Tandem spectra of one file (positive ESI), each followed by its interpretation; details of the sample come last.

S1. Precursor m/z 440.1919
strong (>30%): 313.144 [C19H21O4+] 341.139 [C20H21O5+ (CH9NO4 lost)] 341.175 359.149 [C20H23O6+ (CH7NO3 lost)] 369.173 377.160 [C20H25O7+ (CH5NO2 lost)] 387.138 387.189 [C18H29NO8+•] 405.152 423.163
Result: Ion formula C21H30NO9+; adduct and structure open. Confidence 1.00. Retention time: 325 s.

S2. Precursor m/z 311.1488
strong (>30%): 127.076 [C7H11O2+] 187.112 [C13H15O+] 205.122 [C13H17O2+] 229.122 [C15H17O2+ (CH6O4 lost)] 233.117 [C14H17O3+ (C2H6O3 lost)] 247.133 [C15H19O3+ (CH2O2 + H2O lost)] 265.143 275.128 [C16H19O4+ (2 H2O lost)] 293.138 [C16H21O5+ (H2O lost)] 311.146 [C16H23O6+ precursor]
Result: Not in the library, but it fragments like Verrucarol (CC1=CC2OC3CC(O)C(C)(C2(CO)CC1)C31CO1) offset by +43.9898 = +CO2. That gives C16H22O6 ([M+H]+). Treat the relationship as a lead only. Retention time: 312 s.

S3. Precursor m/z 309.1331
strong (>30%): 117.091 [C6H13O2+]
medium (5-30%): 115.076 [C6H11O2+] 175.133 203.107 [C13H15O2+] 217.123 [C14H17O2+ (C2H4O4 lost)] 231.101 245.117 [C15H17O3+ (CH2O2 + H2O lost)] 273.149 291.124 [C16H19O5+ (H2O lost)] 309.133 [C16H21O6+ precursor]
Result: C16H21O6+; most likely C16H20O6 as [M+H]+. No structure assigned. Confidence 0.88. Retention time: 322 s.

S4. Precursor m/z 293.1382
strong (>30%): 159.117 [C12H15+] 173.096 [C12H13O+] 187.112 [C13H15O+] 215.106 [C14H15O2+ (C2H6O3 lost)] 229.122 [C15H17O2+ (CH2O2 + H2O lost)] 233.115 247.132 257.117 275.130 293.140 [C16H21O5+ precursor]
Result: Ion formula C16H21O5+; adduct and structure open. Confidence 1.00. Retention time: 306 s.

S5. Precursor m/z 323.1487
strong (>30%): 131.070 [C6H11O3+] 323.148 [C17H23O6+ precursor]
medium (5-30%): 103.076 [C5H11O2+] 217.122 [C14H17O2+] 245.117 [C15H17O3+ (C2H6O3 lost)] 259.133 [C16H19O3+ (CH2O2 + H2O lost)] 277.144 [C16H21O4+ (CH2O2 lost)] 287.129 [C17H19O4+ (2 H2O lost)] 305.139 [C17H21O5+ (H2O lost)] 305.176
Result: Ion formula C17H23O6+; adduct and structure open. Confidence 1.00. Retention time: 328 s.

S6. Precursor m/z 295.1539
strong (>30%): 109.065 [C7H9O+] 189.128 [C13H17O+] 203.107 [C13H15O2+ (C3H8O3 lost)] 217.122 [C14H17O2+ (C2H6O3 lost)] 231.102 231.138 [C15H19O2+ (CH2O2 + H2O lost)] 249.148 [C15H21O3+ (CH2O2 lost)] 259.133 [C16H19O3+ (2 H2O lost)] 277.144 [C16H21O4+ (H2O lost)] 295.155 [C16H23O5+ precursor]
Result: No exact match. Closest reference: Damsin, C=C1C(=O)OC2C1CCC(C)C1CCC(=O)C12C ([M+H]+ 249.1485), shifted by +46.0055 (+CH2O2). Ion C16H23O5+, neutral C16H22O5. The formula is firmer than the structure. Retention time: 324 s.

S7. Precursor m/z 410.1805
strong (>30%): 301.144 [C18H21O4+] 329.138 [C19H21O5+ (CH7NO3 lost)] 347.149 [C19H23O6+ (CH5NO2 lost)] 357.133 [C20H21O6+ (2 H2O + NH3 lost)] 375.144 [C20H23O7+ (H2O + NH3 lost)] 393.154 410.180 [C20H28NO8+ precursor]
medium (5-30%): 283.133 [C18H19O3+] 311.128 [C19H19O4+ (CH9NO4 lost)] 375.182
Result: C20H28NO8+; most likely C20H24O8 as [M+NH4]+. No structure assigned. Confidence 0.93. Retention time: 310 s.

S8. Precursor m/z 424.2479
strong (>30%): 424.249 [C26H34NO4+ precursor]
medium (5-30%): 105.070 [C8H9+] 145.101 174.128 [C12H16N+] 187.112 [C13H15O+] 200.107 [C13H14NO+] 272.164 [C17H22NO2+] 364.110 389.160 406.238 [C26H32NO3+ (H2O lost)]
Result: Tentative composition C26H34NO4+. Confidence 0.79. Retention time: 325 s.

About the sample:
Source given for the study: environmental samples
Mass spectrometer: Q Exactive
Preparation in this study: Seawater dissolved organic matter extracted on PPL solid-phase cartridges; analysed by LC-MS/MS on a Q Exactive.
Setting: coastal survey (MBHUI)
Extract: PPL solid phase extraction
Material: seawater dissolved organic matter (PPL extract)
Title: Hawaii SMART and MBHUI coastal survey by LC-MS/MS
